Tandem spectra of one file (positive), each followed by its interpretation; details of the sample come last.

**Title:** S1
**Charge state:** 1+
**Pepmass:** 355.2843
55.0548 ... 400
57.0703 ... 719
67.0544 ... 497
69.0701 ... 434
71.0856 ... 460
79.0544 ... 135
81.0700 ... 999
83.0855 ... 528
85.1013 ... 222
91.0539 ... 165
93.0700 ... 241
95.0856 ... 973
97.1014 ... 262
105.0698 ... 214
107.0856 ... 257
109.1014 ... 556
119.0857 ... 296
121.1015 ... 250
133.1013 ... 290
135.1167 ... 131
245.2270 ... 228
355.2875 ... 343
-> The ion is C21H39O4+. Estimated probability 1.00. Retention 10 s.
Peak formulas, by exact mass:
- 55.0548 C4H7+
- 57.0703 C4H9+
- 67.0544 C5H7+
- 69.0701 C5H9+
- 71.0856 C5H11+
- 79.0544 C6H7+
- 81.0700 C6H9+
- 83.0855 C6H11+
- 85.1013 C6H13+
- 91.0539 C7H7+
- 93.0700 C7H9+
- 95.0856 C7H11+
- 97.1014 C7H13+
- 105.0698 C8H9+
- 107.0856 C8H11+
- 109.1014 C8H13+
- 119.0857 C9H11+
- 121.1015 C9H13+
- 133.1013 C10H13+
- 135.1167 C10H15+
- 245.2270 C18H29+
- 355.2875 precursor

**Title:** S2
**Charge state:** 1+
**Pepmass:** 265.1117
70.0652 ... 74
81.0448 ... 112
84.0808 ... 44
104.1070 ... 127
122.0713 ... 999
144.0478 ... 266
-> The ion is C12H17N4OS+. Estimated probability 1.00. Retention 20 s.
Peak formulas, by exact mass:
- 70.0652 C4H8N+
- 81.0448 C4H5N2+
- 84.0808 C5H10N+
- 122.0713 C6H8N3+
- 144.0478 C6H10NOS+

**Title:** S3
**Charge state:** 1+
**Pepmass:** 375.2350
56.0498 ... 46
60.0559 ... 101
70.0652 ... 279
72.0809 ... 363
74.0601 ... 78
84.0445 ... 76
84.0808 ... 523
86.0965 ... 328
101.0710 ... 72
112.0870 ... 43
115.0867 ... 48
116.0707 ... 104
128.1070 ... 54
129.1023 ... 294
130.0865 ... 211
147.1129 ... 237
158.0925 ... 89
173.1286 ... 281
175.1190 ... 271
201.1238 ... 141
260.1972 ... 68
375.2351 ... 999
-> C15H31N6O5+; most likely C15H30N6O5 as [M+H]+. No structure assigned. Estimated probability 0.86. Retention 21 s.
Peak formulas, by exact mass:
- 56.0498 C3H6N+
- 70.0652 C4H8N+
- 72.0809 C4H10N+
- 74.0601 C3H8NO+
- 84.0445 C4H6NO+
- 84.0808 C5H10N+
- 86.0965 C5H12N+
- 101.0710 C4H9N2O+
- 112.0870 C5H10N3+
- 115.0867 C5H11N2O+
- 116.0707 C5H10NO2+
- 128.1070 C7H14NO+
- 129.1023 C6H13N2O+
- 130.0865 C6H12NO2+
- 147.1129 C6H15N2O2+
- 158.0925 C6H12N3O2+
- 173.1286 C8H17N2O2+
- 175.1190 C6H15N4O2+
- 201.1238 C9H17N2O3+
- 260.1972 C12H26N3O3+
- 375.2351 precursor

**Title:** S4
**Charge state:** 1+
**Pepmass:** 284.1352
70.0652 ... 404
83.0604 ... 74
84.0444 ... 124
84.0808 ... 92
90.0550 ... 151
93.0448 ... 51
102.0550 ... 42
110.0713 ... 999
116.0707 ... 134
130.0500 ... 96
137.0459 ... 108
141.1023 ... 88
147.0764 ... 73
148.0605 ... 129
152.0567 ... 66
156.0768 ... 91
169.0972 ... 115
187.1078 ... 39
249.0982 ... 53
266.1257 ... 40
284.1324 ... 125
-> C11H18N5O4+; most likely C11H17N5O4 as [M+H]+. No structure assigned. Estimated probability 0.97. Retention 22 s.
Peak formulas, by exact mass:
- 70.0652 C4H8N+
- 83.0604 C4H7N2+
- 84.0444 C4H6NO+
- 84.0808 C5H10N+
- 90.0550 C3H8NO2+
- 93.0448 C5H5N2+
- 102.0550 C4H8NO2+
- 110.0713 C5H8N3+
- 116.0707 C5H10NO2+
- 130.0500 C5H8NO3+
- 137.0459 C5H5N4O+
- 141.1023 C7H13N2O+
- 147.0764 C5H11N2O3+
- 148.0605 C5H10NO4+
- 152.0567 C5H6N5O+
- 156.0768 C6H10N3O2+
- 169.0972 C8H13N2O2+
- 249.0982 C11H13N4O3+
- 266.1257 C11H16N5O3+
- 284.1324 precursor
Ranked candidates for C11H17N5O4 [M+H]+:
- Histidylglutamine, NC(=O)CCC(NC(=O)C(N)Cc1c[nH]cn1)C(=O)O (0.11)
- glutaminylhistidine, NC(=O)CCC(N)C(=O)NC(Cc1cnc[nH]1)C(=O)O (0.05)
- something else (0.84)

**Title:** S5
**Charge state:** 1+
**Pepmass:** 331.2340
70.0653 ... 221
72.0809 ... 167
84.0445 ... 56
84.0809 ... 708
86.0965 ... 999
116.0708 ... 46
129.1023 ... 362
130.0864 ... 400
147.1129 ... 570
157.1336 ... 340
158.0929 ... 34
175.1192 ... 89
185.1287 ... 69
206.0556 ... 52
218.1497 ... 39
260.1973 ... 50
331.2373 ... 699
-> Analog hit: isoleucylisoleucyllysine | CCC(C)C(N)C(=O)NC(C(=O)NC(CCCCN)C(=O)O)C(C)CC | [M+H]+ | delta -42.0470 | -C3H6. (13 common, 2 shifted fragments) Formula C15H30N4O4, [M+H]+. The formula is firmer than the structure. Retention 22 s.
Peak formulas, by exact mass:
- 70.0653 C4H8N+
- 72.0809 C4H10N+
- 84.0445 C4H6NO+
- 84.0809 C5H10N+
- 86.0965 C5H12N+
- 116.0708 C5H10NO2+
- 129.1023 C6H13N2O+
- 130.0864 C6H12NO2+
- 147.1129 C6H15N2O2+
- 157.1336 C8H17N2O+
- 185.1287 C9H17N2O2+
- 218.1497 C9H20N3O3+
- 260.1973 C12H26N3O3+
- 331.2373 precursor

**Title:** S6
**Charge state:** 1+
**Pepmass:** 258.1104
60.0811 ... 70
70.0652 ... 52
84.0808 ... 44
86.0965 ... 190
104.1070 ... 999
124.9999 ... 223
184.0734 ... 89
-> Unassigned. Retention 26 s.

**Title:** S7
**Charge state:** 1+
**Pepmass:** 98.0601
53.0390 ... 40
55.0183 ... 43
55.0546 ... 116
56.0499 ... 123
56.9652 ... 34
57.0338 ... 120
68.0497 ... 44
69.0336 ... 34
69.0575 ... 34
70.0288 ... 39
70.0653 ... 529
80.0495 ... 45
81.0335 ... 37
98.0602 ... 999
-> The ion is C5H8NO+. Estimated probability 1.00. Retention 27 s.
Peak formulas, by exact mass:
- 53.0390 C4H5+
- 55.0183 C3H3O+
- 55.0546 C4H7+
- 56.0499 C3H6N+
- 57.0338 C3H5O+
- 68.0497 C4H6N+
- 69.0336 C4H5O+
- 70.0288 C3H4NO+
- 70.0653 C4H8N+
- 80.0495 C5H6N+
- 81.0335 C5H5O+
- 98.0602 precursor

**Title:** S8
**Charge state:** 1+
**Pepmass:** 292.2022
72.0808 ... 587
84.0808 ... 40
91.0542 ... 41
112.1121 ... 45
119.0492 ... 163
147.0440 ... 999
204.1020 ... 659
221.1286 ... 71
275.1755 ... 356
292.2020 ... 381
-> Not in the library, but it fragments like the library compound (NCCCCNCCCNC(=O)C=Cc1ccccc1) offset by +15.9949 = +O. (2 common, 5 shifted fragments) Likely C16H25N3O2, observed as [M+H]+. Probably an extra oxygen (hydroxylated or oxidized form); the site is not known. The link is tentative. Retention 35 s.
Peak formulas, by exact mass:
- 72.0808 C4H10N+
- 112.1121 C7H14N+
- 119.0492 C8H7O+
- 147.0440 C9H7O2+
- 204.1020 C12H14NO2+
- 221.1286 C12H17N2O2+
- 275.1755 C16H23N2O2+
- 292.2020 precursor

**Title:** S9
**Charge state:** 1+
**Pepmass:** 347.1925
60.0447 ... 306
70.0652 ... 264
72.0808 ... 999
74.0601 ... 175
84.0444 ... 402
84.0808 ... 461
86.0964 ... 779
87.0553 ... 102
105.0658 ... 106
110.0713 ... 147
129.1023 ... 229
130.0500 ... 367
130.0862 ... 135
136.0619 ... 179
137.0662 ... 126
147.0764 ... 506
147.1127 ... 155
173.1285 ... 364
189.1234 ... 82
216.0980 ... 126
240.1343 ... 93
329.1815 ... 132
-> C14H27N4O6+; most likely C14H26N4O6 as [M+H]+. No structure assigned. Estimated probability 0.95. Retention 37 s.
Peak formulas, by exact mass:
- 60.0447 C2H6NO+
- 70.0652 C4H8N+
- 72.0808 C4H10N+
- 74.0601 C3H8NO+
- 84.0444 C4H6NO+
- 84.0808 C5H10N+
- 86.0964 C5H12N+
- 87.0553 C3H7N2O+
- 105.0658 C3H9N2O2+
- 110.0713 C5H8N3+
- 129.1023 C6H13N2O+
- 130.0500 C5H8NO3+
- 130.0862 C6H12NO2+
- 147.0764 C5H11N2O3+
- 147.1127 C6H15N2O2+
- 173.1285 C8H17N2O2+
- 189.1234 C8H17N2O3+
- 216.0980 C8H14N3O4+
- 240.1343 C11H18N3O3+
- 329.1815 C14H25N4O5+

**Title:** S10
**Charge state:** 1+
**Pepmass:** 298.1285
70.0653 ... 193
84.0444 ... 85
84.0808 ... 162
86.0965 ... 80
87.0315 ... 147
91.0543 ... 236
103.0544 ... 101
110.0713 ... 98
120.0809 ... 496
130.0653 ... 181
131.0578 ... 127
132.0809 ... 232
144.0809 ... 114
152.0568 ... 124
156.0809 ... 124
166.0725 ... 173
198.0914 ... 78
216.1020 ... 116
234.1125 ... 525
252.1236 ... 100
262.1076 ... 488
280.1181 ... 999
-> C14H20NO6+; most likely C14H19NO6 as [M+H]+. No structure assigned. Likely class: Carboxylic acids and derivatives. Estimated probability 0.94. Retention 46 s.
Peak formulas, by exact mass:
- 70.0653 C4H8N+
- 84.0444 C4H6NO+
- 84.0808 C5H10N+
- 86.0965 C5H12N+
- 91.0543 C7H7+
- 103.0544 C8H7+
- 120.0809 C8H10N+
- 130.0653 C9H8N+
- 132.0809 C9H10N+
- 144.0809 C10H10N+
- 156.0809 C11H10N+
- 198.0914 C13H12NO+
- 216.1020 C13H14NO2+
- 234.1125 C13H16NO3+
- 252.1236 C13H18NO4+
- 262.1076 C14H16NO4+
- 280.1181 C14H18NO5+
Ranked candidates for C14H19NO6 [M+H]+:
- O=C(O)C(Cc1ccccc1)NCC1(O)OCC(O)C1O (0.24)
- O=C(O)C(Cc1ccccc1)NCC(=O)C(O)C(O)CO (0.19)
- something else (0.57)

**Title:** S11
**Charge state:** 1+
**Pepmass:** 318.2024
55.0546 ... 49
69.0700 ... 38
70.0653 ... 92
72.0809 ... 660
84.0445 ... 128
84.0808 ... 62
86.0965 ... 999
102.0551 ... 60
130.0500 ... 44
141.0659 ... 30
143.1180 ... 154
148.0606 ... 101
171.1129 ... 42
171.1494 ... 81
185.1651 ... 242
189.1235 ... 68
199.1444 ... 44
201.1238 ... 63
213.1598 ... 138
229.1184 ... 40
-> C14H28N3O5+; most likely C14H27N3O5 as [M+H]+. No structure assigned. Estimated probability 0.97. Retention 54 s.
Peak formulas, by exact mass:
- 55.0546 C4H7+
- 70.0653 C4H8N+
- 72.0809 C4H10N+
- 84.0445 C4H6NO+
- 84.0808 C5H10N+
- 86.0965 C5H12N+
- 102.0551 C4H8NO2+
- 130.0500 C5H8NO3+
- 143.1180 C7H15N2O+
- 148.0606 C5H10NO4+
- 171.1129 C8H15N2O2+
- 171.1494 C9H19N2O+
- 185.1651 C10H21N2O+
- 189.1235 C8H17N2O3+
- 199.1444 C10H19N2O2+
- 201.1238 C9H17N2O3+
- 213.1598 C11H21N2O2+
Ranked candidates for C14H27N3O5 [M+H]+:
- Val-Ile-Ser, CCC(C)C(NC(=O)C(N)C(C)C)C(=O)NC(CO)C(=O)O (0.13)
- Val-Leu-Ser, CC(C)CC(NC(=O)C(N)C(C)C)C(=O)NC(CO)C(=O)O (0.06)
- Ile-Val-Ser, CCC(C)C(N)C(=O)NC(C(=O)NC(CO)C(=O)O)C(C)C (0.06)
- Leu-Val-Ser, CC(C)CC(N)C(=O)NC(C(=O)NC(CO)C(=O)O)C(C)C (0.03)
- something else (0.72)

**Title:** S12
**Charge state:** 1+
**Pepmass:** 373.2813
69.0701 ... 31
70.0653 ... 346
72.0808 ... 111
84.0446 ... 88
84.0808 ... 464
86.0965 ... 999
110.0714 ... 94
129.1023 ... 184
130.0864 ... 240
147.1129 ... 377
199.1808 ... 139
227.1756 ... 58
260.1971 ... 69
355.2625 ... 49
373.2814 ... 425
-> isoleucylisoleucyllysine, C18H36N4O4, [M+H]+, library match (level 2). SMILES NC(C(=O)NC(C(=O)NC(CCCCN)C(=O)O)C(C)CC)C(C)CC Stereochemistry is not determined. Retention 60 s.
Peak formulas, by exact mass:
- 70.0653 C4H8N+
- 72.0808 C4H10N+
- 84.0446 C4H6NO+
- 84.0808 C5H10N+
- 86.0965 C5H12N+
- 110.0714 C5H8N3+
- 129.1023 C6H13N2O+
- 130.0864 C6H12NO2+
- 147.1129 C6H15N2O2+
- 199.1808 C11H23N2O+
- 227.1756 C12H23N2O2+
- 260.1971 C12H26N3O3+
- 373.2814 precursor

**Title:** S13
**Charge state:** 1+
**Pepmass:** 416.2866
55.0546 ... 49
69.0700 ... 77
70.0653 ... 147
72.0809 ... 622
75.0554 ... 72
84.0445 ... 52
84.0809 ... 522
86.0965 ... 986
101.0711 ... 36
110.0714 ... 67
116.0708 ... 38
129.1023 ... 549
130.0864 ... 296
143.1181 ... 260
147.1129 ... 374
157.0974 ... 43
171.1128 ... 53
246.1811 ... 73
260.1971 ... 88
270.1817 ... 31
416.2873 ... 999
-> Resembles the [M+H]+ spectrum of leucylvalyllysine (CC(C)CC(N)C(=O)NC(C(=O)NC(CCCCN)C(=O)O)C(C)C, m/z 359.2653); the precursor differs by +C2H3NO. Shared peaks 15, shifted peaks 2. Formula C19H37N5O5, [M+H]+. The scaffold is a hypothesis. Retention 64 s.
Peak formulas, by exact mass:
- 70.0653 C4H8N+
- 72.0809 C4H10N+
- 84.0445 C4H6NO+
- 84.0809 C5H10N+
- 86.0965 C5H12N+
- 101.0711 C4H9N2O+
- 110.0714 C5H8N3+
- 116.0708 C5H10NO2+
- 129.1023 C6H13N2O+
- 130.0864 C6H12NO2+
- 143.1181 C7H15N2O+
- 147.1129 C6H15N2O2+
- 246.1811 C11H24N3O3+
- 260.1971 C12H26N3O3+
- 270.1817 C13H24N3O3+
- 416.2873 precursor

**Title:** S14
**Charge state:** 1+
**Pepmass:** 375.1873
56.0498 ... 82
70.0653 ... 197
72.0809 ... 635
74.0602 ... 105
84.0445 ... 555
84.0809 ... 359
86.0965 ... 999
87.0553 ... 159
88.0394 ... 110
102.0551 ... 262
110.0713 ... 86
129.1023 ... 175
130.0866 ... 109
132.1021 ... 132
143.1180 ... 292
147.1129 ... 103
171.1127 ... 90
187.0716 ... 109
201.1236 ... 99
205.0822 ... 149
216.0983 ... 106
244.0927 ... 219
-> C15H27N4O7+; most likely C15H26N4O7 as [M+H]+. No structure assigned. Estimated probability 0.78. Retention 66 s.
Peak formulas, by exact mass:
- 56.0498 C3H6N+
- 70.0653 C4H8N+
- 72.0809 C4H10N+
- 74.0602 C3H8NO+
- 84.0445 C4H6NO+
- 84.0809 C5H10N+
- 86.0965 C5H12N+
- 87.0553 C3H7N2O+
- 88.0394 C3H6NO2+
- 102.0551 C4H8NO2+
- 110.0713 C5H8N3+
- 129.1023 C6H13N2O+
- 130.0866 C6H12NO2+
- 132.1021 C6H14NO2+
- 143.1180 C7H15N2O+
- 147.1129 C6H15N2O2+
- 171.1127 C8H15N2O2+
- 187.0716 C7H11N2O4+
- 201.1236 C9H17N2O3+
- 205.0822 C7H13N2O5+
- 216.0983 C8H14N3O4+
- 244.0927 C9H14N3O5+
Ranked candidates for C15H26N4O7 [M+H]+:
- Gln-Asp-Ile, CCC(C)C(NC(=O)C(CC(=O)O)NC(=O)C(N)CCC(N)=O)C(=O)O (0.07)
- Asn-Glu-Ile, CCC(C)C(NC(=O)C(CCC(=O)O)NC(=O)C(N)CC(N)=O)C(=O)O (0.03)
- something else (0.90)

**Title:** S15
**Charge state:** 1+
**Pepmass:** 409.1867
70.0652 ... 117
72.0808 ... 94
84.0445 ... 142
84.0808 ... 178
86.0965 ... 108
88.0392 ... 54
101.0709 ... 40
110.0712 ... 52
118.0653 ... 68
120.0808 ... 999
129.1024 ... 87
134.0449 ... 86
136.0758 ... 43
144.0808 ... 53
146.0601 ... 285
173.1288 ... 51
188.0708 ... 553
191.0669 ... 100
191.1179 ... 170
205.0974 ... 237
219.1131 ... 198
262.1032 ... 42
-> The ion is C22H25N4O4+. Estimated probability 0.91. Retention 76 s.
Peak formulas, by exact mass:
- 70.0652 C4H8N+
- 72.0808 C4H10N+
- 84.0445 C4H6NO+
- 84.0808 C5H10N+
- 86.0965 C5H12N+
- 88.0392 C3H6NO2+
- 101.0709 C4H9N2O+
- 110.0712 C5H8N3+
- 118.0653 C8H8N+
- 120.0808 C8H10N+
- 129.1024 C6H13N2O+
- 134.0449 C4H8NO4+
- 136.0758 C8H10NO+
- 144.0808 C10H10N+
- 146.0601 C9H8NO+
- 173.1288 C8H17N2O2+
- 188.0708 C11H10NO2+
- 191.1179 C11H15N2O+
- 205.0974 C11H13N2O2+
- 219.1131 C12H15N2O2+
Ranked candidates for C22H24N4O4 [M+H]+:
- NCC(=O)NC(Cc1ccccc1)C(=O)NC(Cc1c[nH]c2ccccc12)C(=O)O (0.18)
- NC(Cc1ccccc1)C(=O)NCC(=O)NC(Cc1c[nH]c2ccccc12)C(=O)O (0.09)
- something else (0.73)

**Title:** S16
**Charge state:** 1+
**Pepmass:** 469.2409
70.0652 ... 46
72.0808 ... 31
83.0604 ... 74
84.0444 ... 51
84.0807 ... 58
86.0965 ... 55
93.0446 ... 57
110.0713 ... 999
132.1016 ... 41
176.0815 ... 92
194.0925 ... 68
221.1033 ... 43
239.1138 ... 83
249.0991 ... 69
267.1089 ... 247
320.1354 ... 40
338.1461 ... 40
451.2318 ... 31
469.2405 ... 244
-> C20H33N6O7+; most likely C20H32N6O7 as [M+H]+. No structure assigned. Estimated probability 0.99. Retention 81 s.
Peak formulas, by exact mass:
- 70.0652 C4H8N+
- 83.0604 C4H7N2+
- 84.0444 C4H6NO+
- 84.0807 C5H10N+
- 86.0965 C5H12N+
- 93.0446 C5H5N2+
- 110.0713 C5H8N3+
- 132.1016 C6H14NO2+
- 176.0815 C9H10N3O+
- 194.0925 C9H12N3O2+
- 221.1033 C10H13N4O2+
- 239.1138 C10H15N4O3+
- 249.0991 C11H13N4O3+
- 267.1089 C11H15N4O4+
- 338.1461 C14H20N5O5+
- 469.2405 precursor
Ranked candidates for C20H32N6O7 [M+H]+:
- CC(C)CC(NC(=O)C(C)NC(=O)C(CCC(=O)O)NC(=O)C(N)Cc1cnc[nH]1)C(=O)O (in silico) (0.11)
- CCC(C)C(NC(=O)C(C)NC(=O)C(CCC(=O)O)NC(=O)C(N)Cc1cnc[nH]1)C(=O)O (in silico) (0.07)
- something else (0.82)

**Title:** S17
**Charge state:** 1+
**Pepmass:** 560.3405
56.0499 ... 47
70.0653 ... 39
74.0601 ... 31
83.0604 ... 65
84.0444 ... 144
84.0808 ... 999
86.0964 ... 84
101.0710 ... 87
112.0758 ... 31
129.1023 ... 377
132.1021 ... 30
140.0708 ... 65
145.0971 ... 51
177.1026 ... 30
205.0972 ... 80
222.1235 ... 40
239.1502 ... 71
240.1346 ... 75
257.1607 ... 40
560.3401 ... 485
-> The ion is C24H46N7O8+. Estimated probability 0.98. Retention 84 s.
Peak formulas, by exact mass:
- 56.0499 C3H6N+
- 83.0604 C4H7N2+
- 84.0444 C4H6NO+
- 84.0808 C5H10N+
- 86.0964 C5H12N+
- 101.0710 C4H9N2O+
- 129.1023 C6H13N2O+
- 140.0708 C7H10NO2+
- 145.0971 C6H13N2O2+
- 205.0972 C11H13N2O2+
- 222.1235 C11H16N3O2+
- 239.1502 C11H19N4O2+
- 240.1346 C11H18N3O3+
- 257.1607 C11H21N4O3+
- 560.3401 precursor

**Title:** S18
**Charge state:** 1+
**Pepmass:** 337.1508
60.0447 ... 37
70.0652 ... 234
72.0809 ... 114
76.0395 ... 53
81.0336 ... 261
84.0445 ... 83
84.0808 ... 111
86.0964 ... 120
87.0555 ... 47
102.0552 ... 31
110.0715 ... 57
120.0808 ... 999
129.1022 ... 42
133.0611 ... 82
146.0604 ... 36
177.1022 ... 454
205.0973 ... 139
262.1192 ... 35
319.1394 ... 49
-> C15H21N4O5+; most likely C15H20N4O5 as [M+H]+. No structure assigned. Estimated probability 0.97. Retention 85 s.
Peak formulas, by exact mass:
- 70.0652 C4H8N+
- 72.0809 C4H10N+
- 76.0395 C2H6NO2+
- 81.0336 C5H5O+
- 84.0445 C4H6NO+
- 84.0808 C5H10N+
- 86.0964 C5H12N+
- 87.0555 C3H7N2O+
- 110.0715 C5H8N3+
- 120.0808 C8H10N+
- 129.1022 C6H13N2O+
- 133.0611 C4H9N2O3+
- 177.1022 C10H13N2O+
- 205.0973 C11H13N2O2+
- 319.1394 C15H19N4O4+
Ranked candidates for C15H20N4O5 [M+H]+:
- NCC(=O)NC(Cc1ccccc1)C(=O)NCC(=O)NCC(=O)O (0.51)
- something else (0.49)

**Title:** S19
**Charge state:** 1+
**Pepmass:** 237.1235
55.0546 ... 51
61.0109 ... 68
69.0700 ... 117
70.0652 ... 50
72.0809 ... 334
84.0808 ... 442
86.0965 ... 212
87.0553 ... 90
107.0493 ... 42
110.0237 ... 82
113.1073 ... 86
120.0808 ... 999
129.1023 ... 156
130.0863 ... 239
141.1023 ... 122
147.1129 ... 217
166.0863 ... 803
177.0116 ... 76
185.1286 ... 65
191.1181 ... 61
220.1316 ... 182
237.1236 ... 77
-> C12H17N2O3+; most likely C12H16N2O3 as [M+H]+. No structure assigned. Estimated probability 0.94. Retention 86 s.
Peak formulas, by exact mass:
- 55.0546 C4H7+
- 69.0700 C5H9+
- 70.0652 C4H8N+
- 72.0809 C4H10N+
- 84.0808 C5H10N+
- 86.0965 C5H12N+
- 87.0553 C3H7N2O+
- 107.0493 C7H7O+
- 110.0237 C5H4NO2+
- 113.1073 C6H13N2+
- 120.0808 C8H10N+
- 129.1023 C6H13N2O+
- 130.0863 C6H12NO2+
- 141.1023 C7H13N2O+
- 166.0863 C9H12NO2+
- 191.1181 C11H15N2O+
- 237.1236 precursor
Ranked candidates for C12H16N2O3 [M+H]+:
- Ala-phe, CC(N)C(=O)NC(Cc1ccccc1)C(=O)O (0.26)
- beta-Ala-Phe, NCCC(=O)NC(Cc1ccccc1)C(=O)O (0.05)
- 2-[[2-(methylamino)acetyl]amino]-3-phenylpropanoic acid, CNCC(=O)NC(Cc1ccccc1)C(=O)O (in silico) (0.03)
- something else (0.66)

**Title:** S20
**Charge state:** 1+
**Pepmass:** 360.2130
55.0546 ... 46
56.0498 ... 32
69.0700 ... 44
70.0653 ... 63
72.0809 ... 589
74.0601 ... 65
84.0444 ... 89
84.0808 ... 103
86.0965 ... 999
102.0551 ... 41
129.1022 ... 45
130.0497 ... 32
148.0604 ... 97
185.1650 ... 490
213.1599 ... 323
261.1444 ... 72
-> C16H30N3O6+; most likely C16H29N3O6 as [M+H]+. No structure assigned. Estimated probability 0.97. Retention 103 s.
Peak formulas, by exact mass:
- 55.0546 C4H7+
- 69.0700 C5H9+
- 70.0653 C4H8N+
- 72.0809 C4H10N+
- 74.0601 C3H8NO+
- 84.0444 C4H6NO+
- 84.0808 C5H10N+
- 86.0965 C5H12N+
- 102.0551 C4H8NO2+
- 129.1022 C6H13N2O+
- 148.0604 C5H10NO4+
- 185.1650 C10H21N2O+
- 213.1599 C11H21N2O2+
- 261.1444 C11H21N2O5+
Ranked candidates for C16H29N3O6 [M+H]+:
- Ile-Val-Glu, CCC(C)C(N)C(=O)NC(C(=O)NC(CCC(=O)O)C(=O)O)C(C)C (0.48)
- Leu-Val-Glu, CC(C)CC(N)C(=O)NC(C(=O)NC(CCC(=O)O)C(=O)O)C(C)C (0.06)
- Val-Ile-Glu, CCC(C)C(NC(=O)C(N)C(C)C)C(=O)NC(CCC(=O)O)C(=O)O (0.04)
- something else (0.42)

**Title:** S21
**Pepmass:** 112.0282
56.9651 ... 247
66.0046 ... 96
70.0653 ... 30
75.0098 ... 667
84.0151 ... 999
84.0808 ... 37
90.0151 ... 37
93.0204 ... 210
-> No annotation. Retention 117 s.

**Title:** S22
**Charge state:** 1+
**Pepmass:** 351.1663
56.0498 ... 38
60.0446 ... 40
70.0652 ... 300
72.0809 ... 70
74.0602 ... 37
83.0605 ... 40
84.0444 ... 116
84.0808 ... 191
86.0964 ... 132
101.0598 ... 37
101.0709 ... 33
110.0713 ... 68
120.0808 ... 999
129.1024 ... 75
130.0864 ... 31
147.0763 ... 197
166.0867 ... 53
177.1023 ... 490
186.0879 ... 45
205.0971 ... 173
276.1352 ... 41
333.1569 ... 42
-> C16H23N4O5+; most likely C16H22N4O5 as [M+H]+. No structure assigned. Estimated probability 0.97. Retention 123 s.
Peak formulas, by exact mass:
- 60.0446 C2H6NO+
- 70.0652 C4H8N+
- 72.0809 C4H10N+
- 83.0605 C4H7N2+
- 84.0444 C4H6NO+
- 84.0808 C5H10N+
- 86.0964 C5H12N+
- 110.0713 C5H8N3+
- 120.0808 C8H10N+
- 129.1024 C6H13N2O+
- 147.0763 C5H11N2O3+
- 166.0867 C9H12NO2+
- 177.1023 C10H13N2O+
- 186.0879 C7H12N3O3+
- 205.0971 C11H13N2O2+
- 276.1352 C14H18N3O3+
- 333.1569 C16H21N4O4+
Ranked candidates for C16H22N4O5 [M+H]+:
- Gly-Phe-Gln, NCC(=O)NC(Cc1ccccc1)C(=O)NC(CCC(N)=O)C(=O)O (0.47)
- something else (0.53)

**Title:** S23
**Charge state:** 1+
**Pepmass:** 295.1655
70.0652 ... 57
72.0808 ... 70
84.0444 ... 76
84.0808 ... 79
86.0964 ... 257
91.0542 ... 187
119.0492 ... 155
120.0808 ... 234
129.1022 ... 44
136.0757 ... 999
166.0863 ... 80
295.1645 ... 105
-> Level 3: C15H22N2O4 | [M+H]+ | H-Tyr-Leu-OH or isomer | CC(C)CC(NC(=O)C(N)Cc1ccc(O)cc1)C(=O)O. Retention 140 s.
Peak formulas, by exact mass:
- 70.0652 C4H8N+
- 72.0808 C4H10N+
- 84.0444 C4H6NO+
- 84.0808 C5H10N+
- 86.0964 C5H12N+
- 91.0542 C7H7+
- 119.0492 C8H7O+
- 120.0808 C8H10N+
- 129.1022 C6H13N2O+
- 136.0757 C8H10NO+
- 166.0863 C9H12NO2+
- 295.1645 precursor

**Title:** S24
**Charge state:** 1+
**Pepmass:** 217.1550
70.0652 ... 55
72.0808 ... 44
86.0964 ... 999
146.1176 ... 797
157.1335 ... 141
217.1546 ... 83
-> C10H21N2O3+; most likely C10H20N2O3 as [M+H]+. No structure assigned. Estimated probability 0.99. Retention 141 s.
Peak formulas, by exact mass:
- 70.0652 C4H8N+
- 72.0808 C4H10N+
- 86.0964 C5H12N+
- 146.1176 C7H16NO2+
- 157.1335 C8H17N2O+
- 217.1546 precursor

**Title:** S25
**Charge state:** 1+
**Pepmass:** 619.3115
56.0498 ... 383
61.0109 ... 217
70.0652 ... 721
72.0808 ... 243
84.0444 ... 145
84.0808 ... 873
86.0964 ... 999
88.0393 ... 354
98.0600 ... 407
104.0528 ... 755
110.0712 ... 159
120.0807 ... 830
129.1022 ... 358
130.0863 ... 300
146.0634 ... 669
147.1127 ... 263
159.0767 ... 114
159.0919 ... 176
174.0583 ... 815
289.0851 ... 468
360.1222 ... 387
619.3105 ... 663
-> C26H47N6O9S+; most likely C26H46N6O9S as [M+H]+. No structure assigned. Estimated probability 0.97. Retention 143 s.
Peak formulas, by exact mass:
- 56.0498 C3H6N+
- 61.0109 C2H5S+
- 70.0652 C4H8N+
- 72.0808 C4H10N+
- 84.0444 C4H6NO+
- 84.0808 C5H10N+
- 86.0964 C5H12N+
- 88.0393 C3H6NO2+
- 98.0600 C5H8NO+
- 104.0528 C4H10NS+
- 110.0712 C5H8N3+
- 120.0807 C8H10N+
- 129.1022 C6H13N2O+
- 130.0863 C6H12NO2+
- 146.0634 C6H12NOS+
- 147.1127 C6H15N2O2+
- 159.0767 C6H11N2O3+
- 159.0919 C10H11N2+
- 174.0583 C7H12NO2S+
- 360.1222 C14H22N3O6S+
- 619.3105 precursor
Ranked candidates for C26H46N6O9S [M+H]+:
- CCC(C)C(NC(=O)C(C)NC(=O)C(CC(=O)O)NC(=O)C(CCSC)NC(C)=O)C(=O)NC(CCCCN)C(=O)O (in silico) (0.15)
- something else (0.85)

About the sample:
Sample origin: Mus musculus
Instrument: Q Exactive
Sample metadata: material: cecum tissue; time: 12 days post infection; treatment: uninfected control; health: healthy; method: reverse phase C8, positive ESI, Q Exactive Plus, ddMS2
Study: Mice GIMap Large-Intestine Positive
